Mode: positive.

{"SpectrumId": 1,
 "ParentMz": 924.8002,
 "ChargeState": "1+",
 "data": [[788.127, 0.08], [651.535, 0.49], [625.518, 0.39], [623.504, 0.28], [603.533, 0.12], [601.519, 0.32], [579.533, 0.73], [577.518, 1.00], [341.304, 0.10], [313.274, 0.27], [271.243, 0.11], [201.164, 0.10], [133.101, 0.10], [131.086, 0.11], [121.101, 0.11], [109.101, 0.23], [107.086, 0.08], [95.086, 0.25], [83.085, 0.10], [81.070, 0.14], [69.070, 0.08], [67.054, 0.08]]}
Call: Assigned ions: 579.533 C37H71O4+, 577.518 C37H69O4+. [M+NH4]+ of TG 56:6, C59H102O6 (rule-based lipid annotation). Sum composition; the individual chains are not resolved. Observed at 14.3 min. Energy setting: 22.5.

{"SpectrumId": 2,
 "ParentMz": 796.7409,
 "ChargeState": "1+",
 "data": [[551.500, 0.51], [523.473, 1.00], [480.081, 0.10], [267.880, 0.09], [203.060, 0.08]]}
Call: Lipid: TG 46:0 (C49H94O6, [M+NH4]+). Observed at 14.4 min. Energy setting: 22.5.

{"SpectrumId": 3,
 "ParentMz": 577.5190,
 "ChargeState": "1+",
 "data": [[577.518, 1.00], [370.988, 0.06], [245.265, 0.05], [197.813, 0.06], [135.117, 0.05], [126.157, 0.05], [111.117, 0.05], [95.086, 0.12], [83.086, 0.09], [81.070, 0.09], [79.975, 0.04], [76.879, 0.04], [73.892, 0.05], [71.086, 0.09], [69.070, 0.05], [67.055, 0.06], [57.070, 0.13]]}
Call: Fragment formulas: 95.086 C7H11+, 83.086 C6H11+, 57.070 C4H9+. Ion formula C37H69O4+; adduct and structure open. Observed at 14.4 min. Energy setting: 22.5.

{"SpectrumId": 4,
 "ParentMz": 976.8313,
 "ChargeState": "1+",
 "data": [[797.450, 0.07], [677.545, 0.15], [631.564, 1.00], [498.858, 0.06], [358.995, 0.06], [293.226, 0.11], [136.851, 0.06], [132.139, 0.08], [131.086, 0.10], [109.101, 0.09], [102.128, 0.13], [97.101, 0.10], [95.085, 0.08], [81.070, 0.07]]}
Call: Peaks explained: 631.564 C41H75O4+, 293.226 C22H29+, 131.086 C10H11+, 97.101 C7H13+. Ion C63H110NO6+, likely [M+NH4]+ of C63H106O6; structure open. Likely class: Glycerolipids. Observed at 14.4 min. Energy setting: 22.5.

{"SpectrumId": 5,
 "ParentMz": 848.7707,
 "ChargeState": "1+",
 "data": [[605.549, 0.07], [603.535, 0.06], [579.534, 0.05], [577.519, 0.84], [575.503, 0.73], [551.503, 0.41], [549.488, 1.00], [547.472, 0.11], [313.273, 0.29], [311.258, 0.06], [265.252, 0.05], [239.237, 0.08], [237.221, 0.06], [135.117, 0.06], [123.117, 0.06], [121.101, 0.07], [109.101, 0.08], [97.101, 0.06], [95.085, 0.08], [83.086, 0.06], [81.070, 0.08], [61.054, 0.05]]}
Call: Fragment formulas: 577.519 C37H69O4+, 575.503 C37H67O4+, 551.503 C35H67O4+, 549.488 C35H65O4+. triacylglycerol; TG 50:2; C53H98O6; [M+NH4]+. Observed at 14.4 min. Energy setting: 22.5.

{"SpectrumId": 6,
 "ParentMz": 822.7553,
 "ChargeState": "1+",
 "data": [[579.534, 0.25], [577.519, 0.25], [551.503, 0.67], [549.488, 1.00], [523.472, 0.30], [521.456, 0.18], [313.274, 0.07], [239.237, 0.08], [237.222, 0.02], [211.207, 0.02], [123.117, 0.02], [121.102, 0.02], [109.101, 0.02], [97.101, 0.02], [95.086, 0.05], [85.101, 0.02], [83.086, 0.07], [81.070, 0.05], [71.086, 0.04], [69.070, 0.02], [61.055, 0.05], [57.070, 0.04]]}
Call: Assigned ions: 579.534 C37H71O4+, 577.519 C37H69O4+, 551.503 C35H67O4+, 549.488 C35H65O4+, 523.472 C33H63O4+, 521.456 C33H61O4+. Level 3: TG 48:1 | C51H96O6 | [M+NH4]+. Observed at 14.4 min. Energy setting: 22.5.

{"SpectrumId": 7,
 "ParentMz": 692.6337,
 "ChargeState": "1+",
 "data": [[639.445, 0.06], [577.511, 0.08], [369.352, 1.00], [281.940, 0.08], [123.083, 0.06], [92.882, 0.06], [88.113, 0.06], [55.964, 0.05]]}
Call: Fragments: 369.352 C27H45+, 88.113 C5H14N+. [M+NH4]+ of CE 20:3, C47H78O2 (rule-based lipid annotation). Observed at 14.5 min. Energy setting: 22.5.

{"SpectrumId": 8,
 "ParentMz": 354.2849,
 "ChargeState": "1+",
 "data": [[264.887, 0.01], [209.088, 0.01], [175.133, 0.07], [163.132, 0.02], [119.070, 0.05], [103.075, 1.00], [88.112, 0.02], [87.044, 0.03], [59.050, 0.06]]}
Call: Assigned ions: 175.133 C9H19O3+, 103.075 C5H11O2+, 59.050 C3H7O+. Ion C17H40NO6+, likely [M+NH4]+ of C17H36O6; structure open. Likely class: Organooxygen compounds. Observed at 14.5 min. Energy setting: 22.5.
Structure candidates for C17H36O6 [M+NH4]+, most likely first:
  CCCCOCCOCCOCOCCOCCOCCCC (0.24)
  something else (0.76)

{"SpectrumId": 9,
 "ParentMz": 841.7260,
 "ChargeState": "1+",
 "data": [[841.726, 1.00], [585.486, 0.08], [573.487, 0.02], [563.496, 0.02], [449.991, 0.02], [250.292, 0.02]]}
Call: Tentative composition C52H98NaO6+. Observed at 14.5 min. Energy setting: 22.5.

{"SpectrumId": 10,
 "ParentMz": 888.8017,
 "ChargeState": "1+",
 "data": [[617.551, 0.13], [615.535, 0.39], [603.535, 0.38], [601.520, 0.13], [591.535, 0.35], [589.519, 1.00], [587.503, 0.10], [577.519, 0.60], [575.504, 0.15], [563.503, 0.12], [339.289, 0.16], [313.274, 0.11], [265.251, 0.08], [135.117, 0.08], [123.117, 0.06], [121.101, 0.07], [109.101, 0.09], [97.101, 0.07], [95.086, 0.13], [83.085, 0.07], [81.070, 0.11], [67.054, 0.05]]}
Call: Main product ions: 589.519 C38H69O4+, 577.519 C37H69O4+. [M+NH4]+ of TG 53:3, C56H102O6 (rule-based lipid annotation). Observed at 14.5 min. Energy setting: 22.5.

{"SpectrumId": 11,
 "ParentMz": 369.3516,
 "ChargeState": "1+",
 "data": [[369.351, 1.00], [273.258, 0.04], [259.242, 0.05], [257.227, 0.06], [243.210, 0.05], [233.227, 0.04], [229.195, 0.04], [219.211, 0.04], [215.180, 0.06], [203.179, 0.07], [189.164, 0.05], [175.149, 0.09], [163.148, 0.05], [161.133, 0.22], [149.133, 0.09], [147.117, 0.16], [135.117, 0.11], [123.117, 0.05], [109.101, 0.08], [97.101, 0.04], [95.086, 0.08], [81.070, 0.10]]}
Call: Fragment formulas: 161.133 C12H17+, 147.117 C11H15+, 135.117 C10H15+. Ion formula C27H45+; adduct and structure open. Likely class: Steroids and steroid derivatives. Observed at 14.5 min. Energy setting: 22.5.

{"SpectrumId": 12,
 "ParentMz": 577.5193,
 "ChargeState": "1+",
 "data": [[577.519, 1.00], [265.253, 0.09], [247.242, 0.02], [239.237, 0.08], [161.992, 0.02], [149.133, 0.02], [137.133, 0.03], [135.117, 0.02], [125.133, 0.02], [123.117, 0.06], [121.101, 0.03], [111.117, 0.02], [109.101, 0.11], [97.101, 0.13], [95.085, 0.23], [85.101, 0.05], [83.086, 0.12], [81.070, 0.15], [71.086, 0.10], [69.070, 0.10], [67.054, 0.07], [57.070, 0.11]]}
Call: Peaks explained: 97.101 C7H13+, 95.085 C7H11+, 81.070 C6H9+. Ion formula C37H69O4+; adduct and structure open. Likely class: Glycerolipids. Observed at 14.5 min. Energy setting: 22.5.

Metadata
Source: Homo sapiens
Instrument: Thermo Q Exactive Orbitrap
Run details: strain: HepG2; method: Reversed phase; Acquity CSH C18 (100 x 2.1mm, 1.7um); treatment: desaturase inhibitor; time: 24 h; material: HepG2 cells; variable: SDC_i
Data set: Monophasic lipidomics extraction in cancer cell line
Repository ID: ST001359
